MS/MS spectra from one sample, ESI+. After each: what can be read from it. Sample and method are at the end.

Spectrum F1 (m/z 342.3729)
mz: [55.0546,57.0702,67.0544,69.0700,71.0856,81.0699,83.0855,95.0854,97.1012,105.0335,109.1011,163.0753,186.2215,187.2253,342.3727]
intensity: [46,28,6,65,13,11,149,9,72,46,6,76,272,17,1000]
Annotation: Fragments: 186.2215 C12H28N+, 97.1012 C7H13+, 83.0855 C6H11+, 69.0700 C5H9+, 57.0702 C4H9+, 55.0546 C4H7+. The ion is C22H48NO+. Observed at 6.3 min.

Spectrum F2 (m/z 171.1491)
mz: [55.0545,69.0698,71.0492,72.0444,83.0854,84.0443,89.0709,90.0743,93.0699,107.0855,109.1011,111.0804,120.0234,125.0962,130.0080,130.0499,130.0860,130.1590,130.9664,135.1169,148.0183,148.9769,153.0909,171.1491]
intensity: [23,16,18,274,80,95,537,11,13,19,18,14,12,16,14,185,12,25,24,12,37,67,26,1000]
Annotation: Ion C9H19N2O+, likely [M+H]+ of C9H18N2O; structure open. Observed at 6.3 min.
Chance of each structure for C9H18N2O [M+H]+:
- 0.14 3-Cyclohexyl-1,1-dimethylurea, CN(C)C(=O)NC1CCCCC1
- 0.86 not listed

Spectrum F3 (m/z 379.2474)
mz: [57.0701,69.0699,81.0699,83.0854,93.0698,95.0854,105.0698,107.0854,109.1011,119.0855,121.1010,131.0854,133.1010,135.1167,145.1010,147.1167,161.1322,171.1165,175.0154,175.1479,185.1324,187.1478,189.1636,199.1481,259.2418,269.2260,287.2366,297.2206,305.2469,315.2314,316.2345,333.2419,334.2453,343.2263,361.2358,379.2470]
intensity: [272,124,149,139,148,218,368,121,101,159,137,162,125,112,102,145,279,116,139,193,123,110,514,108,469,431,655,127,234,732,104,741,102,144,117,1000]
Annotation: The ion is C22H35O5+. Observed at 6.3 min.

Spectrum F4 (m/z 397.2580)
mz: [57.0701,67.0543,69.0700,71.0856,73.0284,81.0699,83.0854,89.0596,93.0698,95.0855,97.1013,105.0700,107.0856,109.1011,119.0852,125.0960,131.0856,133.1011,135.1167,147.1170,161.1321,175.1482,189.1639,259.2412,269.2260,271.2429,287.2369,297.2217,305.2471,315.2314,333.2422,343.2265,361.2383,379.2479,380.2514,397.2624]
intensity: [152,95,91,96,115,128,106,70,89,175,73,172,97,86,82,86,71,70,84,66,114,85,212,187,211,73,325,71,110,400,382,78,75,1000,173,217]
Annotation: Assigned ions: 379.2479 C22H35O5+, 333.2422 C21H33O3+, 315.2314 C21H31O2+, 287.2369 C20H31O+, 269.2260 C20H29+, 189.1639 C14H21+. The ion is C22H37O6+. Observed at 6.3 min.

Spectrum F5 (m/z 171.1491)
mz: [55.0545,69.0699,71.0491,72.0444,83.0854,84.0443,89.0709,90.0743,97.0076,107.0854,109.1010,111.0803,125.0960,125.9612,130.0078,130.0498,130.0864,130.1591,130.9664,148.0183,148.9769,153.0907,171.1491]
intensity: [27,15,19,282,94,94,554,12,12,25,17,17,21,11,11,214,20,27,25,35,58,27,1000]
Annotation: Main product ions: 89.0709 C3H9N2O+, 84.0443 C4H6NO+, 83.0854 C6H11+, 72.0444 C3H6NO+. Ion C9H19N2O+, likely [M+H]+ of C9H18N2O; structure open. Observed at 6.5 min.
Chance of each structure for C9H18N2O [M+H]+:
- 0.14 3-Cyclohexyl-1,1-dimethylurea, CN(C)C(=O)NC1CCCCC1
- 0.86 not listed

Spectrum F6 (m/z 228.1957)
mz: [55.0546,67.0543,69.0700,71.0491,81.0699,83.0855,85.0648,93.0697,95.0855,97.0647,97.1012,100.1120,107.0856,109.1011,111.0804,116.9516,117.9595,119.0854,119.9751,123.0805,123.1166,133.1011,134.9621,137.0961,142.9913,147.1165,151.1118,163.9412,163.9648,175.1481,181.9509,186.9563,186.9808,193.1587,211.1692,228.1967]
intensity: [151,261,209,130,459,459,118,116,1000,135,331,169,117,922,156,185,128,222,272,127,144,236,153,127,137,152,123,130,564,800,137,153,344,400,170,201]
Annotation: Fragments: 109.1011 C8H13+, 95.0855 C7H11+. The ion is C13H26NO2+. Observed at 6.5 min.

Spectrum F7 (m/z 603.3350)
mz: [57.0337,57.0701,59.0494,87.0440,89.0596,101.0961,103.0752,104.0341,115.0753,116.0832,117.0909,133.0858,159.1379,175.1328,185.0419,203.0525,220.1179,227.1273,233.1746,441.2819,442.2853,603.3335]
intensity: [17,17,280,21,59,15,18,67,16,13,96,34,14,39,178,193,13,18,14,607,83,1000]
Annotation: Assigned ions: 441.2819 C22H42NaO7+, 59.0494 C3H7O+. Ion C28H52NaO12+, likely [M+Na]+ of C28H52O12; structure open. Observed at 6.5 min.

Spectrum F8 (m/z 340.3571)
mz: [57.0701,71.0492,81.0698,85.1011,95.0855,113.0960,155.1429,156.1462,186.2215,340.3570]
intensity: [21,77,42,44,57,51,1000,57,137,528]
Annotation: Assigned ions: 186.2215 C12H28N+, 155.1429 C10H19O+, 71.0492 C4H7O+. The ion is C22H46NO+. Observed at 6.5 min.

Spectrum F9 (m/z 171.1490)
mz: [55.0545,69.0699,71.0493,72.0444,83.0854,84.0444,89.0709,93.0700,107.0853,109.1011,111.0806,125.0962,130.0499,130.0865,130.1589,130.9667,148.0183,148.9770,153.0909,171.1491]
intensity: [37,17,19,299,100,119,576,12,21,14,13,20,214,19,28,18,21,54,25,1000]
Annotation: Main product ions: 89.0709 C3H9N2O+, 72.0444 C3H6NO+. Ion C9H19N2O+, likely [M+H]+ of C9H18N2O; structure open. Observed at 6.6 min.
Chance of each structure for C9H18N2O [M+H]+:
- 0.14 3-Cyclohexyl-1,1-dimethylurea, CN(C)C(=O)NC1CCCCC1
- 0.86 not listed

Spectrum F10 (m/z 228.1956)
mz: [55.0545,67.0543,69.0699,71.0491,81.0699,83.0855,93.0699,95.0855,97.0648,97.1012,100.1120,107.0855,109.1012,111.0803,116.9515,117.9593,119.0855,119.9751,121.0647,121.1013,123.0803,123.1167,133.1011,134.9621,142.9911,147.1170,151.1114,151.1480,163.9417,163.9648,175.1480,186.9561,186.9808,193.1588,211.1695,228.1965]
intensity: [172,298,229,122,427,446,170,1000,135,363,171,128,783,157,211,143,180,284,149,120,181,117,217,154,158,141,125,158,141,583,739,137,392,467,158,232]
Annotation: Main product ions: 175.1480 C13H19+, 109.1012 C8H13+, 95.0855 C7H11+. The ion is C13H26NO2+. Observed at 6.7 min.

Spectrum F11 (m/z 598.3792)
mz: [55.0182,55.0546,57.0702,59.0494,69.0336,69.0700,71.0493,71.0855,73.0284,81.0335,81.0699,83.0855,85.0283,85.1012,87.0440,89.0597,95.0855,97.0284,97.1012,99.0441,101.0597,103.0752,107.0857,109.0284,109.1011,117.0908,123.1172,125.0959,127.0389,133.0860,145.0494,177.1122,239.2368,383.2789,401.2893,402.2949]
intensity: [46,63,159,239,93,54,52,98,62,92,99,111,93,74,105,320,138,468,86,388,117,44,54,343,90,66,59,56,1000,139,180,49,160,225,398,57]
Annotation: Ion C28H56NO12+, likely [M+NH4]+ of C28H52O12; structure open. Observed at 6.7 min.

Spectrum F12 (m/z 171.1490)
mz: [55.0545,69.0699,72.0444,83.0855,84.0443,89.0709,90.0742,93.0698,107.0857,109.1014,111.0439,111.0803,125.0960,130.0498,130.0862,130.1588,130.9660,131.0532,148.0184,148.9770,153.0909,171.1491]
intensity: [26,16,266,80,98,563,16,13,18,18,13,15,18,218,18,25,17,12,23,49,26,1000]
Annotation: Peaks explained: 89.0709 C3H9N2O+, 84.0443 C4H6NO+, 83.0855 C6H11+, 72.0444 C3H6NO+. Ion C9H19N2O+, likely [M+H]+ of C9H18N2O; structure open. Observed at 6.9 min.
Chance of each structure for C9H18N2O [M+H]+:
- 0.14 3-Cyclohexyl-1,1-dimethylurea, CN(C)C(=O)NC1CCCCC1
- 0.86 not listed

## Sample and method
Source given for the study: built environment
Acquired on: Q Exactive
Study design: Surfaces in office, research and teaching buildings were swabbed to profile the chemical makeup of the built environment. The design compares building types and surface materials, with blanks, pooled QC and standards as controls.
Sample metadata: surface location: 2nd floor west lounge; material: whiteboard surface swab; setting: research building; extract: 50% ethanol; method: C18 positive ESI Q Exactive Plus
Data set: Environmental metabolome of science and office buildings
